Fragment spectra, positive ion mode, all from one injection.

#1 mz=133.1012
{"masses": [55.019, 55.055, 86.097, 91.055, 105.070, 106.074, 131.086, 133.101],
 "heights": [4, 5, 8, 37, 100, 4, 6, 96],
 "assignment": ["", "C4H7+ (loss of C6H6)", "", "C7H7+ (loss of C3H6)", "C8H9+ (loss of C2H4)", "", "", "C10H13+ precursor"]}
Call: Composition C10H13+; not identified further. Possibly formed in the source. Estimated probability 1.00. Eluted at 3.6 min.

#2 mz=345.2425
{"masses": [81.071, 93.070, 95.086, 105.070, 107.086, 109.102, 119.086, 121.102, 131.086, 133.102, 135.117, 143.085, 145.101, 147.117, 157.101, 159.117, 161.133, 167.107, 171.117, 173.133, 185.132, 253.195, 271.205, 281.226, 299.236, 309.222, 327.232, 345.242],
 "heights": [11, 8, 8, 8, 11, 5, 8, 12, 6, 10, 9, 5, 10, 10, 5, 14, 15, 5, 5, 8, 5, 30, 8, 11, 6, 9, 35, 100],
 "assignment": ["C6H9+", "C7H9+", "C7H11+", "C8H9+", "C8H11+", "C8H13+", "C9H11+", "C9H13+", "C10H11+", "C10H13+", "C10H15+", "C11H11+", "C11H13+", "C11H15+ (loss of C11H18O3)", "C12H13+ (loss of C10H20O3)", "C12H15+ (loss of C10H18O3)", "C12H17+ (loss of C10H16O3)", "", "C13H15+ (loss of C9H18O3)", "C13H17+ (loss of C9H16O3)", "C14H17+ (loss of C8H16O3)", "", "", "C21H29+ (loss of CH2O2 + H2O)", "", "C22H29O+ (loss of 2 H2O)", "C22H31O2+ (loss of H2O)", "C22H33O3+ precursor"]}
Call: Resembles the [M+H-H2O]+ spectrum of Deoxycholic acid (CC(CCC(=O)O)C1CCC2C3CCC4CC(O)CCC4(C)C3CC(O)C12C, m/z 375.2894); the precursor differs by -C2H6. (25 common, 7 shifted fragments) That gives C22H33O3+. The link is tentative. Eluted at 3.5 min.

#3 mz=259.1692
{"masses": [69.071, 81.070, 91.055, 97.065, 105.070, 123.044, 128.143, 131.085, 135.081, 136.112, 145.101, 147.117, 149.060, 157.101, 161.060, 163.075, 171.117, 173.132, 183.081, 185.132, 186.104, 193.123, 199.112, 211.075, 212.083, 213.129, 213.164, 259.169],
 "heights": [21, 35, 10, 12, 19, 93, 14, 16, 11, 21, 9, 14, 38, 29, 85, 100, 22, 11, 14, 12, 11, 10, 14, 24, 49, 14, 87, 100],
 "assignment": ["C5H9+ (loss of C12H14O2)", "C6H9+ (loss of C11H14O2)", "C7H7+ (loss of C10H16O2)", "C6H9O+ (loss of C11H14O)", "C8H9+ (loss of C9H14O2)", "C7H7O2+ (loss of C10H16)", "", "C10H11+ (loss of C7H12O2)", "C9H11O+ (loss of C8H12O)", "", "C11H13+ (loss of C6H10O2)", "C11H15+ (loss of C6H8O2)", "C9H9O2+ (loss of C8H14)", "C12H13+ (loss of C5H10O2)", "C10H9O2+ (loss of C7H14)", "C10H11O2+ (loss of C7H12)", "C13H15+ (loss of C4H8O2)", "", "", "C14H17+ (loss of C3H6O2)", "C13H14O+•", "C12H17O2+ (loss of C5H6)", "C14H15O+ (loss of C3H8O)", "", "", "C15H17O+ (loss of C2H6O)", "C16H21+ (loss of CH2O2)", "C17H23O2+ precursor"]}
Call: Composition C17H23O2+; not identified further. Estimated probability 0.99. Eluted at 3.7 min.
Chance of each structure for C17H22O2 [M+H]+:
- C=C1C(=O)OC2C1CCC1(CC1)C1CCC3(CC3)C21, p=0.06
- CC1(C)C2CCC3CC=CC4CC(C(=O)O)=C(C2)C431, p=0.04
- something else, p=0.90

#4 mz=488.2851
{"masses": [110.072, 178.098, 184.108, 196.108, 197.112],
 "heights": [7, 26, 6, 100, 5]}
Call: Unknown. Eluted at 3.7 min.

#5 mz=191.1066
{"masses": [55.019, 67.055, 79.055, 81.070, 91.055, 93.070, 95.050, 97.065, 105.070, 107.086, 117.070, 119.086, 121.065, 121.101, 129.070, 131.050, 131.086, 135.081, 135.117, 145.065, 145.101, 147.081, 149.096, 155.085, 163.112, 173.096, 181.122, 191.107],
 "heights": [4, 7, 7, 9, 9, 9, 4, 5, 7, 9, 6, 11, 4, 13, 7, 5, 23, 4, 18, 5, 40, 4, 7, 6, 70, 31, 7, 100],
 "assignment": ["C3H3O+ (loss of C9H12O)", "C5H7+ (loss of C7H8O2)", "C6H7+ (loss of C6H8O2)", "C6H9+ (loss of C6H6O2)", "C7H7+ (loss of C5H8O2)", "C7H9+ (loss of C5H6O2)", "C6H7O+ (loss of C6H8O)", "C6H9O+ (loss of C6H6O)", "C8H9+ (loss of C4H6O2)", "C8H11+ (loss of C4H4O2)", "C9H9+ (loss of C3H6O2)", "C9H11+ (loss of C3H4O2)", "C8H9O+ (loss of C4H6O)", "C9H13+ (loss of C3H2O2)", "C10H9+ (loss of C2H6O2)", "C9H7O+ (loss of C3H8O)", "C10H11+ (loss of C2H4O2)", "C9H11O+ (loss of C3H4O)", "C10H15+ (loss of C2O2)", "C10H9O+ (loss of C2H6O)", "C11H13+ (loss of CH2O2)", "C10H11O+ (loss of C2H4O)", "C10H13O+ (loss of C2H2O)", "C12H11+ (loss of 2 H2O)", "C11H15O+ (loss of CO)", "C12H13O+ (loss of H2O)", "", "C12H15O2+ precursor"]}
Call: Composition C12H15O2+; not identified further. Estimated probability 1.00. Eluted at 3.5 min.
Chance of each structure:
- CCC=Cc1oc(O)c2c1CCC=C2 as [M+H]+, p=0.09
- O=C1CC2CCC(=O)C2CC=CCCO1 as [M+H-H2O]+, p=0.05
- O=C(O)CCCCCCC1=CC=CC1=O as [M+H-H2O]+ (in silico), p=0.04
- something else, p=0.82

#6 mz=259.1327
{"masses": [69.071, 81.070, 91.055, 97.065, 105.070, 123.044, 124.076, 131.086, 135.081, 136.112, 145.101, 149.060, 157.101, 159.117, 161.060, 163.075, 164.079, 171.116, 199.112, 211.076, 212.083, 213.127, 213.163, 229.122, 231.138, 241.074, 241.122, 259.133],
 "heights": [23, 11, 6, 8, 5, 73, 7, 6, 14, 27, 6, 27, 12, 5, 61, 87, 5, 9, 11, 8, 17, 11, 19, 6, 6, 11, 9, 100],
 "assignment": ["C5H9+ (loss of C11H10O3)", "C6H9+ (loss of C10H10O3)", "C7H7+ (loss of C9H12O3)", "C6H9O+ (loss of C10H10O2)", "C8H9+ (loss of C8H10O3)", "C7H7O2+ (loss of C9H12O)", "", "C10H11+ (loss of C6H8O3)", "C9H11O+ (loss of C7H8O2)", "", "C11H13+ (loss of C5H6O3)", "C9H9O2+ (loss of C7H10O)", "C12H13+ (loss of C4H6O3)", "C12H15+ (loss of C4H4O3)", "C10H9O2+ (loss of C6H10O)", "C10H11O2+ (loss of C6H8O)", "", "C13H15+ (loss of C3H4O3)", "C14H15O+ (loss of C2H4O2)", "C14H11O2+ (loss of C2H8O)", "", "C15H17O+ (loss of CH2O2)", "", "", "C15H19O2+ (loss of CO)", "", "C16H17O2+ (loss of H2O)", "C16H19O3+ precursor"]}
Call: Composition C16H19O3+; not identified further. Estimated probability 0.99. Eluted at 3.7 min.

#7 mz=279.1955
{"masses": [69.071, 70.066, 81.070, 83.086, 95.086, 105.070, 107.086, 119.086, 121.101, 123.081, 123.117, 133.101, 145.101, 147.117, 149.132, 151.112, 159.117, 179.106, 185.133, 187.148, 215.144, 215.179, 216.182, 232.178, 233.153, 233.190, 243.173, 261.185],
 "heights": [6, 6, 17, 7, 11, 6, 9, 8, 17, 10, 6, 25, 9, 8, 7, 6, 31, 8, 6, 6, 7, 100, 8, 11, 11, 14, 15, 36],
 "assignment": ["C5H9+", "", "C6H9+ (loss of C11H18O3)", "C6H11+ (loss of C11H16O3)", "C7H11+ (loss of C10H16O3)", "C8H9+ (loss of C9H18O3)", "C8H11+ (loss of C9H16O3)", "C9H11+ (loss of C8H16O3)", "C9H13+ (loss of C8H14O3)", "C8H11O+ (loss of C9H16O2)", "C9H15+ (loss of C8H12O3)", "C10H13+ (loss of C7H14O3)", "C11H13+ (loss of C6H14O3)", "C11H15+ (loss of C6H12O3)", "C11H17+ (loss of C6H10O3)", "C10H15O+ (loss of C7H12O2)", "C12H15+ (loss of C5H12O3)", "C11H15O2+ (loss of C6H12O)", "C14H17+ (loss of C3H10O3)", "C14H19+ (loss of C3H8O3)", "C15H19O+ (loss of C2H8O2)", "C16H23+ (loss of CH2O2 + H2O)", "", "", "C15H21O2+ (loss of C2H6O)", "C16H25O+ (loss of CH2O2)", "", "C17H25O2+ (loss of H2O)"]}
Call: Likely formula C17H26O3 ([M+H]+, ion C17H27O3+). Estimated probability 0.75. Eluted at 3.8 min.

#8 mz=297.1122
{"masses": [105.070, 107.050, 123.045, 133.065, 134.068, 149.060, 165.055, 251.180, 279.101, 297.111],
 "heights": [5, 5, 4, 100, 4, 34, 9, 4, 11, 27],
 "assignment": ["C8H9+ (loss of C10H8O4)", "C7H7O+ (loss of C11H10O3)", "C7H7O2+ (loss of C11H10O2)", "C9H9O+ (loss of C9H8O3)", "", "C9H9O2+ (loss of C9H8O2)", "C9H9O3+ (loss of C9H8O)", "", "C18H15O3+ (loss of H2O)", "C18H17O4+ precursor"]}
Call: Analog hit: Enterolactone | O=C1OCC(Cc2cccc(O)c2)C1Cc1cccc(O)c1 | [M+H-H2O]+ | delta +15.9949 | +O. 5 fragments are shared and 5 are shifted. That gives C18H17O4+. Likely change: an extra oxygen (hydroxylated or oxidized form). The link is tentative. Eluted at 3.6 min.

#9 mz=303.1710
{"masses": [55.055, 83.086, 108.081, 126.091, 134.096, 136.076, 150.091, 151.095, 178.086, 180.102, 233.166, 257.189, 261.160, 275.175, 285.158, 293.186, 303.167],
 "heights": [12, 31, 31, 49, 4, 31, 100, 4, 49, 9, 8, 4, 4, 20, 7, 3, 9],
 "assignment": ["C4H7+", "C6H11+", "C7H10N+ (loss of C10H13NO3)", "C7H12NO+ (loss of C10H11NO2)", "C9H12N+ (loss of C8H11NO3)", "C8H10NO+ (loss of C9H13NO2)", "C9H12NO+ (loss of C8H11NO2)", "", "C10H12NO2+ (loss of C7H11NO)", "C10H14NO2+ (loss of C7H9NO)", "C14H21N2O+ (loss of C3H2O2)", "", "C15H21N2O2+ (loss of C2H2O)", "C16H23N2O2+ (loss of CO)", "", "", ""]}
Call: Composition C17H23N2O3+; not identified further. Estimated probability 0.99. Eluted at 3.6 min.

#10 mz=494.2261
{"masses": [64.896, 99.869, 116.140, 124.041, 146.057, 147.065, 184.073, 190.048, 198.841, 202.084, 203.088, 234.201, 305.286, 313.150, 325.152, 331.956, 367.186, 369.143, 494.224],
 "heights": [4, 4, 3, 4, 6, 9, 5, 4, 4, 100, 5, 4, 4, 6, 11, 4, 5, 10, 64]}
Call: Unassigned. Eluted at 3.8 min.

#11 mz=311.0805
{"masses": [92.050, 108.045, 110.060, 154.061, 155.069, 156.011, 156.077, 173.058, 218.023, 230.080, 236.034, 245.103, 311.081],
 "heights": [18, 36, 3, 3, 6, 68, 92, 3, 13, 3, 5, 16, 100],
 "assignment": ["C6H6N+", "C6H6NO+", "C6H8NO+", "C6H8N3O2+ (loss of C6H7NO2S)", "", "C6H6NO2S+ (loss of C6H9N3O2)", "C6H10N3O2+ (loss of C6H5NO2S)", "", "C6H8N3O4S+ (loss of C6H7N)", "", "", "C12H13N4O2+ (loss of H2O2S)", "C12H15N4O4S+ precursor"]}
Call: C12H14N4O4S, seen as [M+H]+. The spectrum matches Sulfadimethoxine, c1c(NS(=O)(=O)c2ccc(N)cc2)nc(OC)nc1OC (MSI level 2). Ambiguous: Sulfadoxine (COc1ncnc(NS(=O)(=O)c2ccc(N)cc2)c1OC) fits too. Eluted at 3.6 min.

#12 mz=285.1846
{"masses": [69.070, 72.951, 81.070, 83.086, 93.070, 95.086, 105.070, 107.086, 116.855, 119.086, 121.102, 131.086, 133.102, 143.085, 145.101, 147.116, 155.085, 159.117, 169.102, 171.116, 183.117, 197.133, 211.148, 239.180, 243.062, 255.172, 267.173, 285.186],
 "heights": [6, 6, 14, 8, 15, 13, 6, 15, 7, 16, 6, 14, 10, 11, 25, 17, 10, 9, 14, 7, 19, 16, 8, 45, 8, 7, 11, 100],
 "assignment": ["C5H9+", "", "C6H9+", "C6H11+", "C7H9+ (loss of C12H16O2)", "C7H11+ (loss of C12H14O2)", "C8H9+ (loss of C11H16O2)", "C8H11+ (loss of C11H14O2)", "", "C9H11+ (loss of C10H14O2)", "C9H13+ (loss of C10H12O2)", "C10H11+ (loss of C9H14O2)", "C10H13+ (loss of C9H12O2)", "C11H11+ (loss of C8H14O2)", "C11H13+ (loss of C8H12O2)", "C11H15+ (loss of C8H10O2)", "C12H11+ (loss of C7H14O2)", "C12H15+ (loss of C7H10O2)", "C13H13+ (loss of C6H12O2)", "C13H15+ (loss of C6H10O2)", "C14H15+ (loss of C5H10O2)", "C15H17+ (loss of C4H8O2)", "C16H19+ (loss of C3H6O2)", "C18H23+ (loss of CH2O2)", "", "", "", "C19H25O2+ precursor"]}
Call: Composition C19H25O2+; not identified further. Estimated probability 0.99. Eluted at 3.7 min.

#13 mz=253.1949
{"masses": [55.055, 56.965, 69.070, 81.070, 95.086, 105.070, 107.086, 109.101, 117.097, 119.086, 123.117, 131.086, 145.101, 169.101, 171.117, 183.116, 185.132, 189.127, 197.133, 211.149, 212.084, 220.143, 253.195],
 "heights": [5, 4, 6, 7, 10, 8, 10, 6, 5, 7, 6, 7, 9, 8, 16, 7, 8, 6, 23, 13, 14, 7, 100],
 "assignment": ["C4H7+ (loss of C15H18)", "", "C5H9+ (loss of C14H16)", "C6H9+ (loss of C13H16)", "C7H11+ (loss of C12H14)", "C8H9+ (loss of C11H16)", "C8H11+ (loss of C11H14)", "C8H13+ (loss of C11H12)", "", "C9H11+ (loss of C10H14)", "C9H15+ (loss of C10H10)", "C10H11+ (loss of C9H14)", "C11H13+ (loss of C8H12)", "C13H13+ (loss of C6H12)", "C13H15+ (loss of C6H10)", "", "C14H17+ (loss of C5H8)", "", "C15H17+ (loss of C4H8)", "C16H19+ (loss of C3H6)", "", "", "C19H25+ precursor"]}
Call: Composition C19H25+; not identified further. Estimated probability 0.90. Eluted at 3.5 min.
Chance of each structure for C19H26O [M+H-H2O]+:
- CC(C#CC=CC=CC1=C(C)CCCC1(C)C)=CCO, p=0.19
- something else, p=0.81

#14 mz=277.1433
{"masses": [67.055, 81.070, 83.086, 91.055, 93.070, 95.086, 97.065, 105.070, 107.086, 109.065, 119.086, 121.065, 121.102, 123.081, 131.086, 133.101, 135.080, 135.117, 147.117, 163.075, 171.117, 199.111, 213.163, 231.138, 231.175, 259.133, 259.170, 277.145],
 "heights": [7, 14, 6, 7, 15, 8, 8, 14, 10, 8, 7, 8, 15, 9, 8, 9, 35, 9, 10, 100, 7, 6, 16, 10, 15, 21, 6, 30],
 "assignment": ["C5H7+", "C6H9+ (loss of C10H12O4)", "C6H11+ (loss of C10H10O4)", "C7H7+ (loss of C9H14O4)", "C7H9+ (loss of C9H12O4)", "C7H11+ (loss of C9H10O4)", "C6H9O+ (loss of C10H12O3)", "C8H9+ (loss of C8H12O4)", "C8H11+ (loss of C8H10O4)", "C7H9O+ (loss of C9H12O3)", "C9H11+ (loss of C7H10O4)", "C8H9O+ (loss of C8H12O3)", "C9H13+ (loss of C7H8O4)", "C8H11O+ (loss of C8H10O3)", "C10H11+ (loss of C6H10O4)", "C10H13+ (loss of C6H8O4)", "C9H11O+ (loss of C7H10O3)", "C10H15+ (loss of C6H6O4)", "C11H15+ (loss of C5H6O4)", "C10H11O2+ (loss of C6H10O2)", "C13H15+ (loss of C3H6O4)", "", "", "C15H19O2+ (loss of CH2O2)", "", "C16H19O3+ (loss of H2O)", "", "C16H21O4+ precursor"]}
Call: Composition C16H21O4+; not identified further. Estimated probability 0.99. Eluted at 3.7 min.

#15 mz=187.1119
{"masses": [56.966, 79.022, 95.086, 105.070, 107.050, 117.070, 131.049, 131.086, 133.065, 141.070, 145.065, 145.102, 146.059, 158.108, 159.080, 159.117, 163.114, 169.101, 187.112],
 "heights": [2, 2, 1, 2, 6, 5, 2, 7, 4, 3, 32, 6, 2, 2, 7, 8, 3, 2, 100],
 "assignment": ["", "", "C7H11+ (loss of C6H4O)", "C8H9+ (loss of C5H6O)", "C7H7O+ (loss of C6H8)", "C9H9+ (loss of C4H6O)", "C9H7O+ (loss of C4H8)", "C10H11+ (loss of C3H4O)", "C9H9O+ (loss of C4H6)", "C11H9+ (loss of C2H6O)", "C10H9O+ (loss of C3H6)", "C11H13+ (loss of C2H2O)", "", "", "C11H11O+ (loss of C2H4)", "C12H15+ (loss of CO)", "", "C13H13+ (loss of H2O)", "C13H15O+ precursor"]}
Call: Composition C13H15O+; not identified further. Possibly formed in the source. Estimated probability 0.99. Eluted at 3.7 min.

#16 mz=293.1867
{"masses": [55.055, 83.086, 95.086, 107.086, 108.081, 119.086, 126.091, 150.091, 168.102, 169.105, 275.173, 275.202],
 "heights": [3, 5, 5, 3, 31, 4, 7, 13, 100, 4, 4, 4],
 "assignment": ["", "C6H11+", "C7H11+ (loss of C9H14N2O3)", "", "C7H10N+ (loss of C9H15NO3)", "", "C7H12NO+ (loss of C9H13NO2)", "C9H12NO+ (loss of C7H13NO2)", "C9H14NO2+ (loss of C7H11NO)", "", "", ""]}
Call: Composition C16H25N2O3+; not identified further. Estimated probability 0.98. Eluted at 3.7 min.

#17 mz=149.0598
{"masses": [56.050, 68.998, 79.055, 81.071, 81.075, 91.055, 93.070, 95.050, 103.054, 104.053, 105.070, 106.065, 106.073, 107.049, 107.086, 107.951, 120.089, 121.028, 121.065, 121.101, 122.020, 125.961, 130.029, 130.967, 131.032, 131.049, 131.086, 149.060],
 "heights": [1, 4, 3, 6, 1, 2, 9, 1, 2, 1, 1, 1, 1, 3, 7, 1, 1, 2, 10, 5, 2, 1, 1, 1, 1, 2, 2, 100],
 "assignment": ["", "C3HO2+ (loss of C6H8)", "C6H7+ (loss of C3H2O2)", "", "", "C7H7+ (loss of C2H2O2)", "C7H9+ (loss of C2O2)", "C6H7O+ (loss of C3H2O)", "C8H7+ (loss of CH2O2)", "", "C8H9+ (loss of CO2)", "", "", "C7H7O+ (loss of C2H2O)", "", "", "", "C7H5O2+ (loss of C2H4)", "C8H9O+ (loss of CO)", "", "", "", "", "", "", "C9H7O+ (loss of H2O)", "", "C9H9O2+ precursor"]}
Call: Composition C9H9O2+; not identified further. Estimated probability 1.00. Eluted at 3.6 min.

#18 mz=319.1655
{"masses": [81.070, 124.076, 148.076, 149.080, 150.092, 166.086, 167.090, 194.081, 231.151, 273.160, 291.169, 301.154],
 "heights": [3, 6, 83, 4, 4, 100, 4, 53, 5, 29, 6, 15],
 "assignment": ["", "C7H10NO+ (loss of C10H13NO3)", "C9H10NO+ (loss of C8H13NO3)", "", "", "C9H12NO2+ (loss of C8H11NO2)", "", "C10H12NO3+ (loss of C7H11NO)", "", "C16H21N2O2+ (loss of CH2O2)", "", ""]}
Call: Likely formula C17H22N2O4 ([M+H]+, ion C17H23N2O4+). Estimated probability 0.95. Eluted at 3.5 min.

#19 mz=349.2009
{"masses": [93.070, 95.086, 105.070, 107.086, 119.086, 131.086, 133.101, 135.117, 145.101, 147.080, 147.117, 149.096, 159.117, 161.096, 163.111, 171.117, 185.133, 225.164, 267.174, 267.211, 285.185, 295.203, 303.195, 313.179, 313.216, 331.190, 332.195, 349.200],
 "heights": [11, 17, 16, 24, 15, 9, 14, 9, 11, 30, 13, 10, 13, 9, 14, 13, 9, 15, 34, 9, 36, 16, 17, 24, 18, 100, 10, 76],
 "assignment": ["C7H9+", "C7H11+", "C8H9+", "C8H11+", "C9H11+", "C10H11+", "C10H13+", "C10H15+", "C11H13+", "C10H11O+", "C11H15+", "C10H13O+", "C12H15+ (loss of C8H14O5)", "C11H13O+ (loss of C9H16O4)", "C11H15O+ (loss of C9H14O4)", "C13H15+ (loss of C7H14O5)", "C14H17+ (loss of C6H12O5)", "C17H21+ (loss of C3H8O5)", "C19H23O+ (loss of CH6O4)", "", "C19H25O2+ (loss of CH2O2 + H2O)", "", "", "", "", "C20H27O4+ (loss of H2O)", "", "C20H29O5+ precursor"]}
Call: Likely formula C20H28O5 ([M+H]+, ion C20H29O5+). Estimated probability 0.91. Eluted at 3.6 min.

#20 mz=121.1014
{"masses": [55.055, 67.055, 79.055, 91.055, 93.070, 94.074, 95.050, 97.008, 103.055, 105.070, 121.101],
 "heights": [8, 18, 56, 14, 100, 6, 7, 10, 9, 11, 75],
 "assignment": ["C4H7+ (loss of C5H6)", "C5H7+ (loss of C4H6)", "C6H7+ (loss of C3H6)", "C7H7+ (loss of C2H6)", "C7H9+ (loss of C2H4)", "", "", "", "", "C8H9+ (loss of CH4)", "C9H13+ precursor"]}
Call: Composition C9H13+; not identified further. Estimated probability 1.00. Eluted at 3.7 min.

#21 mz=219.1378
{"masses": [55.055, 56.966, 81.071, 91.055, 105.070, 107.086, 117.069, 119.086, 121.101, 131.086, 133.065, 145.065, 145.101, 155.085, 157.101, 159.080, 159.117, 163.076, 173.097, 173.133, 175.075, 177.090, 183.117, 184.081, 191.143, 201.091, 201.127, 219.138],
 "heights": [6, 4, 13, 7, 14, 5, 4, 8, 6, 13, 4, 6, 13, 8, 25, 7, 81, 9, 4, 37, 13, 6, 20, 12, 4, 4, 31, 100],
 "assignment": ["C4H7+ (loss of C10H12O2)", "", "C6H9+ (loss of C8H10O2)", "C7H7+ (loss of C7H12O2)", "C8H9+ (loss of C6H10O2)", "C8H11+ (loss of C6H8O2)", "C9H9+ (loss of C5H10O2)", "C9H11+ (loss of C5H8O2)", "C9H13+ (loss of C5H6O2)", "C10H11+ (loss of C4H8O2)", "C9H9O+ (loss of C5H10O)", "C10H9O+ (loss of C4H10O)", "C11H13+ (loss of C3H6O2)", "C12H11+ (loss of C2H8O2)", "C12H13+ (loss of C2H6O2)", "C11H11O+ (loss of C3H8O)", "C12H15+ (loss of C2H4O2)", "C10H11O2+ (loss of C4H8)", "C12H13O+ (loss of C2H6O)", "C13H17+ (loss of CH2O2)", "C11H11O2+ (loss of C3H8)", "C11H13O2+ (loss of C3H6)", "C14H15+ (loss of 2 H2O)", "", "C13H19O+ (loss of CO)", "", "C14H17O+ (loss of H2O)", "C14H19O2+ precursor"]}
Call: Composition C14H19O2+; not identified further. Estimated probability 1.00. Eluted at 3.7 min.

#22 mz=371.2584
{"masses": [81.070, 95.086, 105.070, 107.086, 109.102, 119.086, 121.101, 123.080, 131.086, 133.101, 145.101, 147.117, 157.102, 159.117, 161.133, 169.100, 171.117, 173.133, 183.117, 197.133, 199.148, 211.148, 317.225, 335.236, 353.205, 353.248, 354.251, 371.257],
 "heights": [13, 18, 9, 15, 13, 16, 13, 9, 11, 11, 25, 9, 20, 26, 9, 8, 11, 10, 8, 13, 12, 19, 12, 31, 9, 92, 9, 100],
 "assignment": ["C6H9+", "C7H11+", "C8H9+", "C8H11+", "C8H13+", "C9H11+", "C9H13+", "C8H11O+", "C10H11+", "C10H13+", "C11H13+", "C11H15+", "C12H13+", "C12H15+", "C12H17+", "", "C13H15+", "C13H17+ (loss of C11H18O3)", "C14H15+ (loss of C10H20O3)", "C15H17+ (loss of C9H18O3)", "C15H19+ (loss of C9H16O3)", "C16H19+ (loss of C8H16O3)", "", "", "", "C24H33O2+ (loss of H2O)", "", "C24H35O3+ precursor"]}
Call: Composition C24H35O3+; not identified further. Likely class: Steroids and steroid derivatives. Estimated probability 1.00. Eluted at 3.7 min.

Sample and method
Source: Rattus norvegicus
Mass spectrometer: Q Exactive
Run details: latitude and longitude as deposited: 42.06 N, 87.67 W; treatment: control diet; extract: methanol-water methanol-water (1:1); strain: Sprague Dawley; method: C18 reverse phase, positive mode, Q Exactive; material: feces; time: time point 2
Data set: ONR Primary - Stool and Plasma
